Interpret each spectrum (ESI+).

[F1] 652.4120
87.044	16	C4H7O2+
89.060	100	C4H9O2+
131.070	5	C6H11O3+
133.086	66	C6H13O3+
177.112	17	C8H17O4+
635.385	4	C28H59O15+ loss of NH3
Level 3: C28H58O15 | [M+NH4]+ | HO-PEG14-OH or isomer | OCCOCCOCCOCCOCCOCCOCCOCCOCCOCCOCCOCCOCCOCCO. RT = 284 s

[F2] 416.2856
81.070	41	C6H9+
87.044	26	C4H7O2+
89.060	100	C4H9O2+
99.081	64	C6H11O+
133.086	85	C6H13O3+
143.107	73	C8H15O2+
177.112	13	C8H17O4+
187.133	28	C10H19O3+
195.123	10	C8H19O5+
399.259	50	C18H39O9+ loss of NH3
C18H42NO9+; most likely C18H38O9 as [M+NH4]+. No structure assigned. Estimated probability 1.00. RT = 287 s

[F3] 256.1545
98.060	34	C5H8NO+
110.060	57	C6H8NO+
161.096	12	C11H13O+ loss of C2H9NO3
166.123	60	C10H16NO+ loss of C3H6O3
176.107	65	C11H14NO+ loss of C2H8O3
179.107	18	C11H15O2+ loss of C2H7NO2
194.118	81	C11H16NO2+ loss of C2H6O2
203.107	12	C13H15O2+ loss of 2 H2O + NH3
221.117	20	C13H17O3+ loss of H2O + NH3
238.144	100	C13H20NO3+ loss of H2O
Composition C13H22NO4+; not identified further. Estimated probability 0.97. RT = 291 s

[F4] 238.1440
95.086	17	C7H11+
97.065	21	C6H9O+
98.060	27	C5H8NO+
109.065	15	C7H9O+
110.060	50	C6H8NO+
141.091	19	C8H13O2+ loss of C5H7NO
166.123	27	C10H16NO+ loss of C3H4O2
176.107	45	C11H14NO+ loss of C2H6O2
194.118	16	C11H16NO2+ loss of C2H4O
238.144	100	precursor
Composition C13H20NO3+; not identified further. Estimated probability 0.99. RT = 291 s

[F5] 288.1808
97.065	27	C6H9O+
99.044	33	C5H7O2+
155.107	31	C9H15O2+
174.149	38	C9H20NO2+
189.128	32	C13H17O+ loss of CH9NO4
207.138	37	C13H19O2+ loss of CH7NO3
217.123	79	C14H17O2+ loss of H9NO3
235.133	89	C14H19O3+ loss of 2 H2O + NH3
253.144	100	C14H21O4+ loss of H2O + NH3
271.154	49	C14H23O5+ loss of NH3
Composition C14H26NO5+; not identified further. Estimated probability 1.00. RT = 291 s

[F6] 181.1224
81.070	9	C6H9+
93.070	11	C7H9+ loss of C4H8O2
95.086	10	C7H11+ loss of C4H6O2
105.070	19	C8H9+ loss of C3H8O2
121.101	36
123.044	10	C7H7O2+ loss of C4H10
123.080	100
145.101	16	C11H13+ loss of 2 H2O
163.112	11	C11H15O+ loss of H2O
181.122	8	precursor
Composition C11H17O2+; not identified further. Estimated probability 1.00. RT = 292 s

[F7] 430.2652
81.070	27	C6H9+
87.044	23	C4H7O2+
89.060	100	C4H9O2+
99.081	59	C6H11O+
103.039	62	C4H7O3+
133.086	82	C6H13O3+
143.107	33	C8H15O2+
187.133	16	C10H19O3+
395.228	14	C18H35O9+ loss of H2O + NH3
413.237	32	C18H37O10+ loss of NH3
C18H40NO10+; most likely C18H36O10 as [M+NH4]+. No structure assigned. Estimated probability 0.98. RT = 293 s

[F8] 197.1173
93.070	12	C7H9+
95.086	18	C7H11+
97.065	100	C6H9O+
109.101	38	C8H13+ loss of C3H4O3
111.081	11	C7H11O+ loss of C4H6O2
119.086	14	C9H11+ loss of C2H6O3
121.065	13	C8H9O+ loss of C3H8O2
137.096	22	C9H13O+ loss of C2H4O2
139.075	87	C8H11O2+ loss of C3H6O
179.107	21	C11H15O2+ loss of H2O
Composition C11H17O3+; not identified further. Estimated probability 0.99. RT = 294 s

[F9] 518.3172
87.044	15	C4H7O2+
89.060	62	C4H9O2+
103.039	8	C4H7O3+
117.055	10	C5H9O3+
127.075	100	C7H11O2+
133.086	49	C6H13O3+
157.086	34	C8H13O3+
177.112	10	C8H17O4+
201.112	16	C10H17O4+
483.280	18	C22H43O11+ loss of H2O + NH3
C22H48NO12+; most likely C22H44O12 as [M+NH4]+. No structure assigned. Estimated probability 0.94. RT = 294 s

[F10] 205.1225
81.070	7	C6H9+
95.049	100	C6H7O+
109.065	21	C7H9O+ loss of C6H8O
121.101	7
145.101	19	C11H13+ loss of C2H4O2
147.080	5	C10H11O+ loss of C3H6O
159.117	22	C12H15+ loss of CH2O2
163.112	64	C11H15O+ loss of C2H2O
187.112	16	C13H15O+ loss of H2O
205.122	45	precursor
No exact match. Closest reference: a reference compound, C=CCc1cc(OC)c(O)cc1C ([M+H]+ 179.1067), shifted by +26.0157 (+C2H2). 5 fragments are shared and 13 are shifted. Ion C13H17O2+, neutral C13H16O2. Probably C2H2 more (two carbons and a double bond); the site is not known. The scaffold is a hypothesis. RT = 296 s

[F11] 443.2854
81.070	11	C6H9+
87.044	14	C4H7O2+
89.060	100	C4H9O2+
99.081	37	C6H11O+
133.086	70	C6H13O3+
143.107	7	C8H15O2+
151.097	6	C6H15O4+
177.112	13	C8H17O4+
195.123	8	C8H19O5+
443.286	7	precursor
C20H43O10+; most likely C20H42O10 as [M+H]+. No structure assigned. Class: Organooxygen compounds. Estimated probability 0.96. RT = 297 s.
Candidates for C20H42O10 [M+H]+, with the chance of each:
0.08 CCC(CO)(COCCOCCOCCO)COCCOCCOCCOCCO (in silico)
0.07 CCC(COCCOCCO)(COCCOCCO)COCCOCCOCCO
0.04 CCC(O)COCCOCCOCCOCCOCCOCCOCCOCCO
0.03 OCCOCCOCCOCCOCCCCC(O)COCCOCCOCCO (in silico)
0.78 other

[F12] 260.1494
95.086	9	C7H11+
99.044	21	C5H7O2+
119.086	20	C9H11+
123.080	33
137.096	6	C9H13O+
147.080	12	C10H11O+
155.107	9	C9H15O2+
165.091	34	C10H13O2+ loss of C2H9NO3
183.102	100	C10H15O3+ loss of C2H7NO2
243.123	10	C12H19O5+ loss of NH3
Composition C12H22NO5+; not identified further. Estimated probability 1.00. RT = 299 s

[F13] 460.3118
81.070	27	C6H9+
87.044	22	C4H7O2+
89.060	100	C4H9O2+
99.080	51	C6H11O+
133.086	80	C6H13O3+
143.107	41	C8H15O2+
177.112	16	C8H17O4+
187.133	22	C10H19O3+
195.123	10	C8H19O5+
443.285	36	C20H43O10+ loss of NH3
C20H46NO10+; most likely C20H42O10 as [M+NH4]+. No structure assigned. Estimated probability 1.00. RT = 299 s

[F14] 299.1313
93.070	75	C7H9+
107.086	35	C8H11+
125.042	57	C7H9S+
131.086	27	C10H11+
133.101	85	C10H13+
149.096	37	C10H13O+
151.112	100	C10H15O+
165.074	46	C10H13S+
183.084	50	C10H15OS+
299.133	85	precursor
Composition C15H23O4S+; not identified further. Estimated probability 0.97. RT = 301 s

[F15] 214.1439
97.065	52	C6H9O+
139.075	100	C8H11O2+ loss of C3H9NO
179.107	7	C11H15O2+ loss of H2O + NH3
197.117	19	C11H17O3+ loss of NH3
Composition C11H20NO3+; not identified further. Estimated probability 1.00. RT = 302 s

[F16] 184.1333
81.070	28	C6H9+
93.070	42	C7H9+ loss of C3H9NO2
97.065	18	C6H9O+ loss of C4H9NO
97.101	34	C7H13+ loss of C3H5NO2
121.101	100
138.128	56	C9H16N+ loss of CH2O2
139.112	56	C9H15O+ loss of CH3NO
149.096	18	C10H13O+ loss of H2O + NH3
156.138	24	C9H18NO+ loss of CO
184.133	81	precursor
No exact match. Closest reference: Sebacic acid, O=C(O)CCCCCCCCC(=O)O ([M+H-H2O]+ 185.1172), shifted by -0.9840 (+HN -O). (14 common, 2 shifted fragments) Ion formula C10H18NO2+. The scaffold is a hypothesis. RT = 302 s

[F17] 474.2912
81.070	14	C6H9+
87.044	20	C4H7O2+
89.060	100	C4H9O2+
99.081	50	C6H11O+
103.039	76	C4H7O3+
133.086	77	C6H13O3+
143.107	9	C8H15O2+
177.112	17	C8H17O4+
439.254	12	C20H39O10+ loss of H2O + NH3
457.264	33	C20H41O11+ loss of NH3
C20H44NO11+; most likely C20H40O11 as [M+NH4]+. No structure assigned. Estimated probability 0.99. RT = 303 s

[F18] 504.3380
81.070	15	C6H9+
87.044	18	C4H7O2+
89.060	100	C4H9O2+
99.081	36	C6H11O+
133.086	65	C6H13O3+
143.107	20	C8H15O2+
177.112	18	C8H17O4+
187.133	13	C10H19O3+
283.175	9	C12H27O7+
487.312	40	C22H47O11+ loss of NH3
C22H50NO11+; most likely C22H46O11 as [M+NH4]+. No structure assigned. Class: Organooxygen compounds. Estimated probability 0.99. RT = 303 s

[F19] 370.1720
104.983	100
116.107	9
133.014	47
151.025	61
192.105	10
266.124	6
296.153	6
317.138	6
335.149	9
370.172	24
No confident match or formula. RT = 305 s

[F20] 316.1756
99.044	100	C5H7O2+
123.080	6
163.076	6	C10H11O2+
165.091	19	C10H13O2+
183.102	32	C10H15O3+
203.107	12	C13H15O2+
221.117	15	C13H17O3+ loss of C2H9NO3
245.118	10	C15H17O3+ loss of H9NO3
263.128	24	C15H19O4+ loss of 2 H2O + NH3
281.139	45	C15H21O5+ loss of H2O + NH3
Composition C15H26NO6+; not identified further. Estimated probability 1.00. RT = 306 s

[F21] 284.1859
83.049	31	C5H7O+
89.060	47
99.044	76	C5H7O2+
111.081	31	C7H11O+
114.091	100
127.075	75	C7H11O2+
153.091	44	C9H13O2+
171.102	50	C9H15O3+
249.148	20	C15H21O3+ loss of H2O + NH3
284.186	44	precursor
Composition C15H26NO4+; not identified further. Estimated probability 1.00. RT = 307 s

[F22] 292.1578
135.117	16	C10H15+
139.058	19	C8H11S+
145.101	16	C11H13+
163.058	17	C10H11S+
181.068	100	C10H13OS+
191.143	22	C13H19O+
239.110	15	C13H19O2S+ loss of 2 H2O + NH3
257.121	92	C13H21O3S+ loss of H2O + NH3
274.147	18	C13H24NO3S+ loss of H2O
275.131	66	C13H23O4S+ loss of NH3
C13H26NO4S+; most likely C13H22O4S as [M+NH4]+. No structure assigned. Estimated probability 0.95. RT = 308 s

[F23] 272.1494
101.060	12	C5H9O2+
129.055	9	C6H9O3+
177.091	21	C11H13O2+ loss of C2H9NO3
191.107	13	C12H15O2+ loss of CH7NO3
195.102	42	C11H15O3+ loss of C2H7NO2
219.102	13	C13H15O3+ loss of 2 H2O + NH3
219.138	8
237.112	100	C13H17O4+ loss of H2O + NH3
255.123	68	C13H19O5+ loss of NH3
272.148	19	precursor
C13H22NO5+; most likely C13H18O5 as [M+NH4]+. No structure assigned. Estimated probability 0.99. RT = 310 s

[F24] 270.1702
95.049	42	C6H7O+
111.081	5	C7H11O+
135.081	6	C9H11O+
137.060	9	C8H9O2+
153.091	28	C9H13O2+
195.102	100	C11H15O3+ loss of C3H9NO
235.097	4
235.133	9	C14H19O3+ loss of H2O + NH3
Composition C14H24NO4+; not identified further. Estimated probability 1.00. RT = 313 s

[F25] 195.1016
93.070	14	C7H9+
95.049	100	C6H7O+
107.086	7	C8H11+ loss of C3H4O3
109.065	16	C7H9O+ loss of C4H6O2
111.081	32	C7H11O+ loss of C4H4O2
135.081	16	C9H11O+ loss of C2H4O2
137.060	16	C8H9O2+ loss of C3H6O
153.091	39	C9H13O2+ loss of C2H2O
177.091	9	C11H13O2+ loss of H2O
195.102	15	precursor
Composition C11H15O3+; not identified further. Estimated probability 1.00. RT = 314 s

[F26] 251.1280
109.065	41	C7H9O+
123.080	45
149.096	40	C10H13O+
151.075	100	C9H11O2+
165.091	47	C10H13O2+ loss of C4H6O2
175.112	24	C12H15O+ loss of C2H4O3
191.107	35	C12H15O2+ loss of C2H4O2
233.118	51	C14H17O3+ loss of H2O
233.155	30
251.129	35	precursor
Composition C14H19O4+; not identified further. Estimated probability 1.00. RT = 317 s

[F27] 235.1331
101.060	55	C5H9O2+
131.086	41	C10H11+
133.101	36	C10H13+
147.117	34	C11H15+ loss of C3H4O3
149.096	60	C10H13O+ loss of C4H6O2
157.101	32	C12H13+ loss of C2H6O3
175.112	84	C12H15O+ loss of C2H4O2
177.091	45	C11H13O2+ loss of C3H6O
217.123	100	C14H17O2+ loss of H2O
235.133	82	precursor
Composition C14H19O3+; not identified further. Estimated probability 1.00. RT = 318 s

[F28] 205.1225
95.049	100	C6H7O+
95.086	14	C7H11+
109.065	22	C7H9O+ loss of C6H8O
123.080	15
145.101	22	C11H13+ loss of C2H4O2
147.080	12	C10H11O+ loss of C3H6O
159.117	18	C12H15+ loss of CH2O2
163.112	63	C11H15O+ loss of C2H2O
187.112	19	C13H15O+ loss of H2O
205.122	59	precursor
Composition C13H17O2+; not identified further. Estimated probability 1.00. RT = 320 s

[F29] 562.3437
81.070	9	C6H9+
87.044	22	C4H7O2+
89.060	100	C4H9O2+
99.081	34	C6H11O+
103.039	69	C4H7O3+
133.086	75	C6H13O3+
143.107	10	C8H15O2+
147.065	9	C6H11O4+
177.112	20	C8H17O4+
545.317	17	C24H49O13+ loss of NH3
C24H52NO13+; most likely C24H48O13 as [M+NH4]+. No structure assigned. Estimated probability 1.00. RT = 323 s

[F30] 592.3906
81.070	7
87.044	15	C4H7O2+
89.060	100	C4H9O2+
99.081	26
131.070	5	C6H11O3+
133.086	74	C6H13O3+
143.107	7
177.112	20	C8H17O4+
283.175	5
575.364	21	C26H55O13+ loss of NH3
Level 3: related to the [M+NH4]+ ion of dodecaethylene glycol, OCCOCCOCCOCCOCCOCCOCCOCCOCCOCCOCCOCCO, with +C2H4 (+28.0313 Da). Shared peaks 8, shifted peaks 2. Formula C26H54O13, [M+NH4]+. The scaffold is a hypothesis. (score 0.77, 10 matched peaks). RT = 323 s

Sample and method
Source given for the study: environmental samples
MS platform: Q Exactive
Study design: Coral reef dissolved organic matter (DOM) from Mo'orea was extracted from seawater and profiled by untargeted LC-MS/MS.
Material: seawater DOM (PPL extract)
Method: Q Exactive LC-MS/MS, PPL extract
Setting: coral reef, Mo'orea
Study: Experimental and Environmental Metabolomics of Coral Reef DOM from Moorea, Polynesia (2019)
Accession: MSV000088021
